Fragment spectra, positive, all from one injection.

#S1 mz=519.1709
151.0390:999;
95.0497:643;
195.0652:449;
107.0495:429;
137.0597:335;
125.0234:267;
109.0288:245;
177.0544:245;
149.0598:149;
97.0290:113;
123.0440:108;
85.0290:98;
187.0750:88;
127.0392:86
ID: Composition C22H31O14+; not identified further. CE 27.5.
Peak formulas, by exact mass: 85.0290 C4H5O2+ | 95.0497 C6H7O+ | 97.0290 C5H5O2+ | 107.0495 C7H7O+ | 109.0288 C6H5O2+ | 123.0440 C7H7O2+ | 125.0234 C6H5O3+ | 127.0392 C6H7O3+ | 137.0597 C8H9O2+ | 149.0598 C9H9O2+ | 151.0390 C8H7O3+ | 177.0544 C10H9O3+ | 187.0750 C12H11O2+ | 195.0652 C10H11O4+

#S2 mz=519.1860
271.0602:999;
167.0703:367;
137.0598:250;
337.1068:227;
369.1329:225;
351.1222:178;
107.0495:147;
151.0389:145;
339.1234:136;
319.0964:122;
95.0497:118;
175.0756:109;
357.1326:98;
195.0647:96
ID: Composition C26H31O11+; not identified further. CE 27.5.
Peak formulas, by exact mass: 95.0497 C6H7O+ | 107.0495 C7H7O+ | 137.0598 C8H9O2+ | 151.0389 C8H7O3+ | 167.0703 C9H11O3+ | 175.0756 C11H11O2+ | 195.0647 C10H11O4+ | 271.0602 C15H11O5+ | 337.1068 C20H17O5+ (C6H14O6 lost) | 339.1234 C20H19O5+ (C6H12O6 lost) | 369.1329 C21H21O6+ (C5H10O5 lost)

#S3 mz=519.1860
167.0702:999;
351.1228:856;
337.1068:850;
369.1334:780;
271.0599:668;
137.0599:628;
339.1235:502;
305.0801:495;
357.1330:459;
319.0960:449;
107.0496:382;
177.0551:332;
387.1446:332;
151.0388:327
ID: Composition C26H31O11+; not identified further. CE 27.5.
Peak formulas, by exact mass: 107.0496 C7H7O+ | 137.0599 C8H9O2+ | 151.0388 C8H7O3+ | 167.0702 C9H11O3+ | 177.0551 C10H9O3+ | 271.0599 C15H11O5+ | 337.1068 C20H17O5+ (C6H14O6 lost) | 339.1235 C20H19O5+ (C6H12O6 lost) | 351.1228 C21H19O5+ (C5H12O6 lost) | 357.1330 C20H21O6+ (C6H10O5 lost) | 369.1334 C21H21O6+ (C5H10O5 lost) | 387.1446 C21H23O7+ (C5H8O4 lost)

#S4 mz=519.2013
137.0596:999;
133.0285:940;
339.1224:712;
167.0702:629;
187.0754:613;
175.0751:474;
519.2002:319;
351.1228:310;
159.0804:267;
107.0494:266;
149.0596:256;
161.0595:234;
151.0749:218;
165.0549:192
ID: Ion formula probably C30H31O8+. CE 27.5.
Peak formulas, by exact mass: 107.0494 C7H7O+ | 133.0285 C8H5O2+ | 137.0596 C8H9O2+ | 149.0596 C9H9O2+ | 151.0749 C9H11O2+ | 159.0804 C11H11O+ | 161.0595 C10H9O2+ | 165.0549 C9H9O3+ | 167.0702 C9H11O3+ | 175.0751 C11H11O2+ | 187.0754 C12H11O2+ | 339.1224 C20H19O5+ (C10H12O3 lost) | 351.1228 C21H19O5+ (C9H12O3 lost) | 519.2002 C30H31O8+ (precursor)

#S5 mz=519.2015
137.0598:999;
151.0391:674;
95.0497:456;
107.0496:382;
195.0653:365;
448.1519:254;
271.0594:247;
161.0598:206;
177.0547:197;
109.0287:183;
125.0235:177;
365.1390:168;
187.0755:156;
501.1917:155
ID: Ion formula probably C30H31O8+. CE 27.5.
Peak formulas, by exact mass: 95.0497 C6H7O+ | 107.0496 C7H7O+ | 109.0287 C6H5O2+ | 125.0235 C6H5O3+ | 137.0598 C8H9O2+ | 151.0391 C8H7O3+ | 161.0598 C10H9O2+ | 177.0547 C10H9O3+ | 187.0755 C12H11O2+ | 195.0653 C10H11O4+ | 365.1390 C22H21O5+ (C8H10O3 lost) | 448.1519 C26H24O7+• | 501.1917 C30H29O7+ (H2O lost)

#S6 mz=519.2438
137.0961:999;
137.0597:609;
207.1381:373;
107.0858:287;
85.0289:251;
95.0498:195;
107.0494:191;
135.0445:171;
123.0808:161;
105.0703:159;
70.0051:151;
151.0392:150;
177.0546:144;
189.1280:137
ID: Ion C24H39O12+, likely [M+H]+ of C24H38O12; structure open. CE 27.5.
Peak formulas, by exact mass: 85.0289 C4H5O2+ | 95.0498 C6H7O+ | 105.0703 C8H9+ | 107.0494 C7H7O+ | 107.0858 C8H11+ | 123.0808 C8H11O+ | 135.0445 C8H7O2+ | 137.0597 C8H9O2+ | 137.0961 C9H13O+ | 151.0392 C8H7O3+ | 177.0546 C10H9O3+ | 189.1280 C13H17O+ | 207.1381 C13H19O2+

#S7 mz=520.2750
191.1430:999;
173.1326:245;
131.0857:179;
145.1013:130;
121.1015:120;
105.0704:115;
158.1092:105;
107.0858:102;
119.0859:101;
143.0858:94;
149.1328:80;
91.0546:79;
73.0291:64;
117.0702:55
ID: Ion C24H42NO11+, likely [M+NH4]+ of C24H38O11; structure open. CE 27.5.
Possible structures for C24H38O11 [M+NH4]+ (probability): 10% CC(=O)C=CC1=C(C)C(OC2OC(COC3OCC(O)C(O)C3O)C(O)C(O)C2O)CCC1(C)C | 90% something else
Peak formulas, by exact mass: 73.0291 C3H5O2+ | 91.0546 C7H7+ | 105.0704 C8H9+ | 107.0858 C8H11+ | 117.0702 C9H9+ | 119.0859 C9H11+ | 121.1015 C9H13+ | 131.0857 C10H11+ | 143.0858 C11H11+ | 145.1013 C11H13+ | 149.1328 C11H17+ | 158.1092 C12H14+• | 173.1326 C13H17+ | 191.1430 C13H19O+

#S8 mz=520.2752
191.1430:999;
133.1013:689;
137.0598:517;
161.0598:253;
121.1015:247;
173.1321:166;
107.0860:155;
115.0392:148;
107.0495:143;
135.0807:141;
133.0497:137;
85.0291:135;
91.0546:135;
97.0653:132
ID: Ion C24H42NO11+, likely [M+NH4]+ of C24H38O11; structure open. CE 27.5.
Peak formulas, by exact mass: 85.0291 C4H5O2+ | 91.0546 C7H7+ | 97.0653 C6H9O+ | 107.0495 C7H7O+ | 107.0860 C8H11+ | 115.0392 C5H7O3+ | 121.1015 C9H13+ | 133.0497 C5H9O4+ | 133.1013 C10H13+ | 135.0807 C9H11O+ | 137.0598 C8H9O2+ | 161.0598 C10H9O2+ | 173.1321 C13H17+ | 191.1430 C13H19O+

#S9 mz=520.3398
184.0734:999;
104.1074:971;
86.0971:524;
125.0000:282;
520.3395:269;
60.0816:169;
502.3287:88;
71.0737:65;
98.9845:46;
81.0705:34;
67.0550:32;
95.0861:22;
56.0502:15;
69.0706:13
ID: [M+H]+ of LPC 18:2, C26H50NO7P (rule-based lipid annotation). CE 27.5.
Peak formulas, by exact mass: 60.0816 C3H10N+ | 86.0971 C5H12N+ | 98.9845 H4O4P+ | 104.1074 C5H14NO+ | 125.0000 C2H6O4P+ | 184.0734 C5H15NO4P+ | 502.3287 C26H49NO6P+ (H2O lost) | 520.3395 C26H51NO7P+ (precursor)

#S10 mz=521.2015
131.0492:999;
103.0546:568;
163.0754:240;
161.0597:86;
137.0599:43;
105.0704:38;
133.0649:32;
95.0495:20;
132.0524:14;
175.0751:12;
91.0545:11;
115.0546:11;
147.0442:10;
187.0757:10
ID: Composition C26H33O11+; not identified further. CE 27.5.
Peak formulas, by exact mass: 103.0546 C8H7+ | 131.0492 C9H7O+ | 137.0599 C8H9O2+ | 161.0597 C10H9O2+ | 163.0754 C10H11O2+

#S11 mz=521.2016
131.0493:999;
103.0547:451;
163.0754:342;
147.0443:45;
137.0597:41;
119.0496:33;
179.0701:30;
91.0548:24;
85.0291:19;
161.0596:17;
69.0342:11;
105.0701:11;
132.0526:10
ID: Composition C26H33O11+; not identified further. CE 27.5.
Peak formulas, by exact mass: 103.0547 C8H7+ | 131.0493 C9H7O+ | 137.0597 C8H9O2+ | 147.0443 C9H7O2+ | 163.0754 C10H11O2+

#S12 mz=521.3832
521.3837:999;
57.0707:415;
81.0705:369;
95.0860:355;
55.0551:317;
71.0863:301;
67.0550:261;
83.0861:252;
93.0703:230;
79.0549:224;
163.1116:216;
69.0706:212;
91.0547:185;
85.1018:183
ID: Composition C31H53O6+; not identified further. CE 27.5.
Peak formulas, by exact mass: 55.0551 C4H7+ | 57.0707 C4H9+ | 67.0550 C5H7+ | 69.0706 C5H9+ | 71.0863 C5H11+ | 79.0549 C6H7+ | 81.0705 C6H9+ | 83.0861 C6H11+ | 85.1018 C6H13+ | 91.0547 C7H7+ | 93.0703 C7H9+ | 95.0860 C7H11+ | 163.1116 C11H15O+ | 521.3837 C31H53O6+ (precursor)

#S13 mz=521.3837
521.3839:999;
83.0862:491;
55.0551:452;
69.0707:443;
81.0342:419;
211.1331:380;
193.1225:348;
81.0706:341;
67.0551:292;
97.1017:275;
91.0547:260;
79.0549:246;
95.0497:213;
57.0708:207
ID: Composition C31H53O6+; not identified further. CE 27.5.
Peak formulas, by exact mass: 55.0551 C4H7+ | 57.0708 C4H9+ | 67.0551 C5H7+ | 69.0707 C5H9+ | 79.0549 C6H7+ | 81.0342 C5H5O+ | 81.0706 C6H9+ | 83.0862 C6H11+ | 91.0547 C7H7+ | 95.0497 C6H7O+ | 97.1017 C7H13+ | 193.1225 C12H17O2+ | 211.1331 C12H19O3+ | 521.3839 C31H53O6+ (precursor)

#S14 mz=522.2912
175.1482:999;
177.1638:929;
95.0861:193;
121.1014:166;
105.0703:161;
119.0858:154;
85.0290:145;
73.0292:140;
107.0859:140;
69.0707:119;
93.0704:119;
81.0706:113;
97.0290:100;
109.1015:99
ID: Ion C24H44NO11+, likely [M+NH4]+ of C24H40O11; structure open. CE 27.5.
Peak formulas, by exact mass: 69.0707 C5H9+ | 73.0292 C3H5O2+ | 81.0706 C6H9+ | 85.0290 C4H5O2+ | 93.0704 C7H9+ | 95.0861 C7H11+ | 97.0290 C5H5O2+ | 105.0703 C8H9+ | 107.0859 C8H11+ | 109.1015 C8H13+ | 119.0858 C9H11+ | 121.1014 C9H13+ | 175.1482 C13H19+ | 177.1638 C13H21+

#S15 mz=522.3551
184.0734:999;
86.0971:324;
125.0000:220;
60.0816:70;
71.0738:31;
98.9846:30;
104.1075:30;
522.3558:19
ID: Fragments are those of a lysophosphatidylcholine. Mass fits LPC 18:1, C26H52NO7P, as [M+H]+. CE 27.5.
Peak formulas, by exact mass: 60.0816 C3H10N+ | 86.0971 C5H12N+ | 125.0000 C2H6O4P+ | 184.0734 C5H15NO4P+ | 522.3558 C26H53NO7P+ (precursor)

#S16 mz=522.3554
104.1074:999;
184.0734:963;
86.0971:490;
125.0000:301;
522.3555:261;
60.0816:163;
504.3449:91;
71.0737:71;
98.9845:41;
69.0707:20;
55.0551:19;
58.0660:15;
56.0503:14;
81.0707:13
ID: LPC 18:1, C26H52NO7P, [M+H]+; lysophosphatidylcholine by its class-specific fragments. CE 27.5.
Peak formulas, by exact mass: 60.0816 C3H10N+ | 86.0971 C5H12N+ | 98.9845 H4O4P+ | 104.1074 C5H14NO+ | 125.0000 C2H6O4P+ | 184.0734 C5H15NO4P+ | 504.3449 C26H51NO6P+ (H2O lost) | 522.3555 C26H53NO7P+ (precursor)

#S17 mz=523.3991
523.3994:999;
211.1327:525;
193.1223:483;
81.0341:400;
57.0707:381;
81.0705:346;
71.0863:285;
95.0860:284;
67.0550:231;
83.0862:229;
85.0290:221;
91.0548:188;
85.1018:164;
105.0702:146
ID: Ion formula probably C31H55O6+. CE 27.5.
Peak formulas, by exact mass: 57.0707 C4H9+ | 67.0550 C5H7+ | 71.0863 C5H11+ | 81.0341 C5H5O+ | 81.0705 C6H9+ | 83.0862 C6H11+ | 85.0290 C4H5O2+ | 85.1018 C6H13+ | 91.0548 C7H7+ | 95.0860 C7H11+ | 105.0702 C8H9+ | 193.1223 C12H17O2+ | 211.1327 C12H19O3+ | 523.3994 C31H55O6+ (precursor)

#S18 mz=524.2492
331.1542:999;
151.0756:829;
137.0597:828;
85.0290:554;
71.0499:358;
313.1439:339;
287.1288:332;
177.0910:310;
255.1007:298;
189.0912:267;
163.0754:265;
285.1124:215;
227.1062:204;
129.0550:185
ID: [M+NH4]+ of C26H34O10. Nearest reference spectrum Icariside E4, COc1cc(C2Oc3c(OC)cc(CCCO)cc3C2CO)ccc1OC1OC(C)C(O)C(O)C1O; the fit is partial, so an isomer is as likely. CE 27.5.
Peak formulas, by exact mass: 71.0499 C4H7O+ | 85.0290 C4H5O2+ | 129.0550 C6H9O3+ | 137.0597 C8H9O2+ | 151.0756 C9H11O2+ | 163.0754 C10H11O2+ | 177.0910 C11H13O2+ | 189.0912 C12H13O2+ | 227.1062 C15H15O2+ | 285.1124 C17H17O4+ | 287.1288 C17H19O4+ | 313.1439 C19H21O4+ | 331.1542 C19H23O5+ (C7H15NO5 lost)

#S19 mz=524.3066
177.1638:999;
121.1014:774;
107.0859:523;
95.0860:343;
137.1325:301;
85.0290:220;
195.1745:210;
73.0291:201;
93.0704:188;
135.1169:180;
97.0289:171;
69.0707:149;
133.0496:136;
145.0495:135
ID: Ion C24H46NO11+, likely [M+NH4]+ of C24H42O11; structure open. Class: Prenol lipids. CE 27.5.
Peak formulas, by exact mass: 69.0707 C5H9+ | 73.0291 C3H5O2+ | 85.0290 C4H5O2+ | 93.0704 C7H9+ | 95.0860 C7H11+ | 97.0289 C5H5O2+ | 107.0859 C8H11+ | 121.1014 C9H13+ | 133.0496 C5H9O4+ | 135.1169 C10H15+ | 137.1325 C10H17+ | 145.0495 C6H9O4+ | 177.1638 C13H21+ | 195.1745 C13H23O+

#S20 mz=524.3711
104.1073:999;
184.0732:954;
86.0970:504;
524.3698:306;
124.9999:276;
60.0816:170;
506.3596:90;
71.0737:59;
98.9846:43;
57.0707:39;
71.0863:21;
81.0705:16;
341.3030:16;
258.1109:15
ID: Level 3: LPC 18:0 | C26H54NO7P | [M+H]+. CE 27.5.
Peak formulas, by exact mass: 60.0816 C3H10N+ | 86.0970 C5H12N+ | 98.9846 H4O4P+ | 104.1073 C5H14NO+ | 124.9999 C2H6O4P+ | 184.0732 C5H15NO4P+ | 524.3698 C26H55NO7P+ (precursor)

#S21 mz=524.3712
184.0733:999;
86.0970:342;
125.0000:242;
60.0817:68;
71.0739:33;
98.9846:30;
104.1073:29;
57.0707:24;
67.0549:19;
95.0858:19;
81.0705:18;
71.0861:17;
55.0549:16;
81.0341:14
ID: Fragments are those of a lysophosphatidylcholine. Mass fits LPC 18:0, C26H54NO7P, as [M+H]+. CE 27.5.
Peak formulas, by exact mass: 60.0817 C3H10N+ | 86.0970 C5H12N+ | 125.0000 C2H6O4P+ | 184.0733 C5H15NO4P+

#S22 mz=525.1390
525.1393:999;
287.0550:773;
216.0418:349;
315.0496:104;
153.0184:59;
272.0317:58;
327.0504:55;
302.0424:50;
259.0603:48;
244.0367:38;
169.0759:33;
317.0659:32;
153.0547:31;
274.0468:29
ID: Ion C27H25O11+, likely [M+H]+ of C27H24O11; structure open. CE 27.5.
Possible structures for C27H24O11 [M+H]+ (probability): 47% Palstatin, COc1cc(C2Oc3cc(-c4cc(=O)c5c(O)cc(O)cc5o4)cc(OC)c3OC2CO)cc(OC)c1O | 53% something else
Peak formulas, by exact mass: 153.0184 C7H5O4+ | 153.0547 C8H9O3+ | 216.0418 C12H8O4+• | 259.0603 C14H11O5+ | 287.0550 C15H11O6+ | 315.0496 C16H11O7+ | 317.0659 C16H13O7+ | 327.0504 C17H11O7+ (C10H14O4 lost) | 525.1393 C27H25O11+ (precursor)

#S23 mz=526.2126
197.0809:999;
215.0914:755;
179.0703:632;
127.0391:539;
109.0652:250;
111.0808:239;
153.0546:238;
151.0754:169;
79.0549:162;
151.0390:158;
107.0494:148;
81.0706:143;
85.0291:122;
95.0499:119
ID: Ion C21H36NO14+, likely [M+NH4]+ of C21H32O14; structure open. CE 27.5.
Peak formulas, by exact mass: 79.0549 C6H7+ | 81.0706 C6H9+ | 85.0291 C4H5O2+ | 95.0499 C6H7O+ | 107.0494 C7H7O+ | 109.0652 C7H9O+ | 111.0808 C7H11O+ | 127.0391 C6H7O3+ | 151.0390 C8H7O3+ | 151.0754 C9H11O2+ | 153.0546 C8H9O3+ | 179.0703 C10H11O3+ | 197.0809 C10H13O4+ | 215.0914 C10H15O5+

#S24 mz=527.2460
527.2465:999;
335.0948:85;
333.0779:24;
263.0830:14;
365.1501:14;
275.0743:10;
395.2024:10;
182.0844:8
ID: Ion C24H40NaO11+, likely [M+Na]+ of C24H40O11; structure open. CE 27.5.
Peak formulas, by exact mass: 275.0743 C9H16NaO8+ | 335.0948 C11H20NaO10+ (C13H20O lost) | 527.2465 C24H40NaO11+ (precursor)

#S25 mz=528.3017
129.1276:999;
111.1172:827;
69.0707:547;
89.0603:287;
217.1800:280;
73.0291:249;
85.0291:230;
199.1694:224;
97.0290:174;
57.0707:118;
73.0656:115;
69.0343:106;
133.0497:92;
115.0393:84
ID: Ion C23H46NO12+, likely [M+NH4]+ of C23H42O12; structure open. CE 27.5.
Peak formulas, by exact mass: 57.0707 C4H9+ | 69.0343 C4H5O+ | 69.0707 C5H9+ | 73.0291 C3H5O2+ | 73.0656 C4H9O+ | 85.0291 C4H5O2+ | 89.0603 C4H9O2+ | 97.0290 C5H5O2+ | 111.1172 C8H15+ | 115.0393 C5H7O3+ | 129.1276 C8H17O+ | 133.0497 C5H9O4+ | 199.1694 C12H23O2+ | 217.1800 C12H25O3+

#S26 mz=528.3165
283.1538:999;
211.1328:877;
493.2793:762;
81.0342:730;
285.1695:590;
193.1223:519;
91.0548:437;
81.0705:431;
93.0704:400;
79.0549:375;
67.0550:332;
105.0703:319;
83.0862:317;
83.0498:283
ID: Ion C27H46NO9+, likely [M+NH4]+ of C27H42O9; structure open. CE 27.5.
Peak formulas, by exact mass: 67.0550 C5H7+ | 79.0549 C6H7+ | 81.0342 C5H5O+ | 81.0705 C6H9+ | 83.0498 C5H7O+ | 83.0862 C6H11+ | 91.0548 C7H7+ | 93.0704 C7H9+ | 105.0703 C8H9+ | 193.1223 C12H17O2+ | 211.1328 C12H19O3+ | 283.1538 C15H23O5+ | 285.1695 C15H25O5+ | 493.2793 C27H41O8+ (H2O + NH3 lost)

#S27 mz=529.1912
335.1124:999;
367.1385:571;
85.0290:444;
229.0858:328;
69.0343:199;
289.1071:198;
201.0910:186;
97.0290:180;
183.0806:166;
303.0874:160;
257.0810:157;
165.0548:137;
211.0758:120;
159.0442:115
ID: Ion formula probably C24H33O13+. CE 27.5.
Peak formulas, by exact mass: 69.0343 C4H5O+ | 85.0290 C4H5O2+ | 97.0290 C5H5O2+ | 159.0442 C10H7O2+ | 165.0548 C9H9O3+ | 183.0806 C13H11O+ | 201.0910 C13H13O2+ | 211.0758 C14H11O2+ | 229.0858 C14H13O3+ | 257.0810 C15H13O4+ | 289.1071 C16H17O5+ | 303.0874 C16H15O6+ | 335.1124 C17H19O7+ (C7H14O6 lost) | 367.1385 C18H23O8+ (C6H10O5 lost)

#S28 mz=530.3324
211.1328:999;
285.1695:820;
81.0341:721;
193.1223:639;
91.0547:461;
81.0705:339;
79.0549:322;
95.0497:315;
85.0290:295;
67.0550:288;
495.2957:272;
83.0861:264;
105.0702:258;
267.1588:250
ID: Ion C27H48NO9+, likely [M+NH4]+ of C27H44O9; structure open. CE 27.5.
Peak formulas, by exact mass: 67.0550 C5H7+ | 79.0549 C6H7+ | 81.0341 C5H5O+ | 81.0705 C6H9+ | 83.0861 C6H11+ | 85.0290 C4H5O2+ | 91.0547 C7H7+ | 95.0497 C6H7O+ | 105.0702 C8H9+ | 193.1223 C12H17O2+ | 211.1328 C12H19O3+ | 267.1588 C15H23O4+ | 285.1695 C15H25O5+ | 495.2957 C27H43O8+ (H2O + NH3 lost)

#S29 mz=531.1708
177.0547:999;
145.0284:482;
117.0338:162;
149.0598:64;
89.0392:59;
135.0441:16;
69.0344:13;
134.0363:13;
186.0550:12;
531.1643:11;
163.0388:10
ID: Composition C23H31O14+; not identified further. CE 27.5.
Peak formulas, by exact mass: 89.0392 C7H5+ | 117.0338 C8H5O+ | 145.0284 C9H5O2+ | 149.0598 C9H9O2+ | 177.0547 C10H9O3+

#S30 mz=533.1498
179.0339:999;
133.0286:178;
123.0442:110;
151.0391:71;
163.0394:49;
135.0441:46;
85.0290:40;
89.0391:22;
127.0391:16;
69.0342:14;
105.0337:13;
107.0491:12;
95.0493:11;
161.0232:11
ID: Composition C22H29O15+; not identified further. CE 27.5.
Peak formulas, by exact mass: 85.0290 C4H5O2+ | 123.0442 C7H7O2+ | 133.0286 C8H5O2+ | 135.0441 C8H7O2+ | 151.0391 C8H7O3+ | 163.0394 C9H7O3+ | 179.0339 C9H7O4+

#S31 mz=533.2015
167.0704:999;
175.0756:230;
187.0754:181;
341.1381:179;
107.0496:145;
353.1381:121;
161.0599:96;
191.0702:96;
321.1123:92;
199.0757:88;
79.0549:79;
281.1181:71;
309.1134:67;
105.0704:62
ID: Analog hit: Dehydrodiconiferyl alcohol 4-O-beta-D-glucopyranoside | COc1cc(C2Oc3c(OC)cc(C=CCO)cc3C2CO)ccc1OC1OC(CO)C(O)C(O)C1O | [M+H-H2O]+ | delta +30.0106 | +CH2O. Ion formula C27H33O11+. Treat the relationship as a lead only. CE 27.5.
Peak formulas, by exact mass: 105.0704 C8H9+ | 161.0599 C10H9O2+ | 167.0704 C9H11O3+ | 175.0756 C11H11O2+ | 187.0754 C12H11O2+ | 191.0702 C11H11O3+ | 199.0757 C13H11O2+ | 281.1181 C18H17O3+ | 309.1134 C19H17O4+ | 321.1123 C20H17O4+ | 341.1381 C20H21O5+ (C7H12O6 lost) | 353.1381 C21H21O5+ (C6H12O6 lost)

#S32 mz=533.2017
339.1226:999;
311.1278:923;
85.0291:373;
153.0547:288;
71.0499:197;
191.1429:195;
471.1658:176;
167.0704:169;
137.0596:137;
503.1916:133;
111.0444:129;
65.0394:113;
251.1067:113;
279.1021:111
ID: Ion formula probably C27H33O11+. CE 27.5.
Peak formulas, by exact mass: 65.0394 C5H5+ | 71.0499 C4H7O+ | 85.0291 C4H5O2+ | 111.0444 C6H7O2+ | 137.0596 C8H9O2+ | 153.0547 C8H9O3+ | 167.0704 C9H11O3+ | 191.1429 C13H19O+ | 251.1067 C17H15O2+ | 279.1021 C18H15O3+ | 311.1278 C19H19O4+ | 339.1226 C20H19O5+ (C7H14O6 lost) | 471.1658 C25H27O9+ (C2H6O2 lost) | 503.1916 C26H31O10+ (CH2O lost)

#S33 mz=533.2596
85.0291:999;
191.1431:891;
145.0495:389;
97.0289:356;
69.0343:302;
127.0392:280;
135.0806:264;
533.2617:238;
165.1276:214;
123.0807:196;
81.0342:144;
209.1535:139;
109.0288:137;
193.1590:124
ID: Composition C25H41O12+; not identified further. CE 27.5.
Peak formulas, by exact mass: 69.0343 C4H5O+ | 81.0342 C5H5O+ | 85.0291 C4H5O2+ | 97.0289 C5H5O2+ | 109.0288 C6H5O2+ | 123.0807 C8H11O+ | 127.0392 C6H7O3+ | 135.0806 C9H11O+ | 145.0495 C6H9O4+ | 165.1276 C11H17O+ | 191.1431 C13H19O+ | 193.1590 C13H21O+ | 209.1535 C13H21O2+ | 533.2617 C25H41O12+ (precursor)

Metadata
Source given for the study: Lonicera japonica
Mass spectrometer: Q Exactive
Study: Reference metabolome of Lonicera japonica, several tissues, redundant spectra removed
